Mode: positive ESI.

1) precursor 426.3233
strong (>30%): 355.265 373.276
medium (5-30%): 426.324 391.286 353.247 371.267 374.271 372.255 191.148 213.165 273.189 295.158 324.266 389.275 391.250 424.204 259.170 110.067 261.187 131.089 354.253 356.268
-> Ion formula C24H44NO5+; adduct and structure open. Confidence 0.99. It comes off at 5.4 min.
Peaks:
  m/z 213.165 C16H21+
  m/z 355.265 C24H35O2+ (H9NO3 lost)
  m/z 373.276 C24H37O3+ (2 H2O + NH3 lost)
  m/z 374.271 C23H36NO3+ (CH8O2 lost)
  m/z 391.286 C24H39O4+ (H2O + NH3 lost)
  m/z 426.324 C24H44NO5+ precursor
Chance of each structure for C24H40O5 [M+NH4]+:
  0.09 cholic acid, CC(CCC(=O)O)C1CCC2C3C(O)CC4CC(O)CCC4(C)C3CC(O)C12C
  0.05 1,3,12-Trihydroxycholan-24-oic acid, CC(CCC(=O)O)C1CCC2C3CCC4CC(O)CC(O)C4(C)C3CC(O)C12C
  0.04 1beta,3alpha,7alpha-Trihydroxy-5beta-cholan-24-oic Acid, CC(CCC(=O)O)C1CCC2C3C(O)CC4CC(O)CC(O)C4(C)C3CCC12C
  0.03 avicholic acid, CC(CCC(=O)O)C1C(O)CC2C3C(O)CC4CC(O)CCC4(C)C3CCC21C
  0.79 something else

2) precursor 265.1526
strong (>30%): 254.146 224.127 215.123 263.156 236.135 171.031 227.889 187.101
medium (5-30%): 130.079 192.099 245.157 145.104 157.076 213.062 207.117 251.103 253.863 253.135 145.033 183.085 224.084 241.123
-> Unknown. It comes off at 5.0 min.

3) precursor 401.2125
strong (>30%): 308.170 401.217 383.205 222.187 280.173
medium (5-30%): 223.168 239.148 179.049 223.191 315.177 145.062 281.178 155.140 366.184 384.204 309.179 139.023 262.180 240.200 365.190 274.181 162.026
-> Best formula C22H26F2N4O as [M+H]+; not identified further. It comes off at 5.4 min.
Peaks:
  m/z 179.049 C13H7O+
  m/z 222.187 C14H24NO+ (C8H3F2N3 lost)
  m/z 280.173 C19H22NO+ (C3H5F2N3 lost)
  m/z 383.205 C22H25F2N4+ (H2O lost)
  m/z 401.217 C22H27F2N4O+ precursor

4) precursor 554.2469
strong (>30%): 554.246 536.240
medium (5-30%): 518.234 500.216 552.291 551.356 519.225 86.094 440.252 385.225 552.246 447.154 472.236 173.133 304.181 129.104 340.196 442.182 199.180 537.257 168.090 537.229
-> Ion C27H34FN7O3P+; neutral C27H33FN7O3P, RDBE 15; structure open. It comes off at 4.1 min.
Peaks:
  m/z 519.225 C27H32N6O3P+ (H2FN lost)
  m/z 554.246 C27H34FN7O3P+ precursor

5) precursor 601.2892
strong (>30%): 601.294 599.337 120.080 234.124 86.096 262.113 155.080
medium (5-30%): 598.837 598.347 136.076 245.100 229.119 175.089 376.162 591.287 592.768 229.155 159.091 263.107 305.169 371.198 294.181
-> Not annotated. It comes off at 3.0 min.

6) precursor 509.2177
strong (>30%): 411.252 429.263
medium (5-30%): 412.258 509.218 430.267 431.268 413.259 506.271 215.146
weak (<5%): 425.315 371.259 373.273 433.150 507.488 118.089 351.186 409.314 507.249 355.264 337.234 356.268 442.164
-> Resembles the [M+Na]+ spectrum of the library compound (CC(CCC(=O)O)C1CCC2C3C(O)CC4CC(OS(=O)(=O)O)CCC4(C)C3CC(O)C12C, m/z 511.2336); the precursor differs by -H2. Ion C24H38NaO8S+, neutral C24H38O8S. Suggests two fewer hydrogens (one more ring or double bond). The formula is firmer than the structure. It comes off at 4.7 min.
Peaks:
  m/z 355.264 C22H36NaO2+ (C2H2O6S lost)
  m/z 411.252 C24H36NaO4+ (H2O4S lost)
  m/z 429.263 C24H38NaO5+ (SO3 lost)
  m/z 509.218 C24H38NaO8S+ precursor

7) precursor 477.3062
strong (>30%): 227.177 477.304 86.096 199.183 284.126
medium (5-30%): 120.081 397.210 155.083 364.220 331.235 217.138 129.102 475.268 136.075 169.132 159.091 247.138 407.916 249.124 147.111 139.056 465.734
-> Likely formula C23H42N4O5 ([M+Na]+, ion C23H42N4NaO5+). This ion alone may not settle the call. Confidence 0.91. It comes off at 3.3 min.
Peaks:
  m/z 86.096 C5H12N+
  m/z 120.081 C8H10N+
  m/z 129.102 C6H13N2O+
  m/z 136.075 C8H10NO+
  m/z 169.132 C7H18N2NaO+
  m/z 199.183 C11H23N2O+
  m/z 247.138 C7H20N4NaO4+
  m/z 284.126 C12H18N3O5+ (C11H24NNa lost)
  m/z 364.220 C17H31N3NaO4+ (C6H11NO lost)
  m/z 477.304 C23H42N4NaO5+ precursor

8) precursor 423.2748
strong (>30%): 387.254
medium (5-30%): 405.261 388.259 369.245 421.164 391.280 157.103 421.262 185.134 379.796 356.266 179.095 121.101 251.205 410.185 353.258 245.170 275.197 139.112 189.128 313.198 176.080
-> Ion formula C24H39O6+; adduct and structure open. Confidence 0.94. It comes off at 5.0 min.
Peaks:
  m/z 121.101 C9H13+
  m/z 139.112 C9H15O+
  m/z 157.103 C12H13+
  m/z 185.134 C14H17+
  m/z 189.128 C13H17O+
  m/z 369.245 C24H33O3+ (3 H2O lost)
  m/z 387.254 C24H35O4+ (2 H2O lost)
  m/z 405.261 C24H37O5+ (H2O lost)

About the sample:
Sample origin: Mus musculus
Instrument: maXis
Preparation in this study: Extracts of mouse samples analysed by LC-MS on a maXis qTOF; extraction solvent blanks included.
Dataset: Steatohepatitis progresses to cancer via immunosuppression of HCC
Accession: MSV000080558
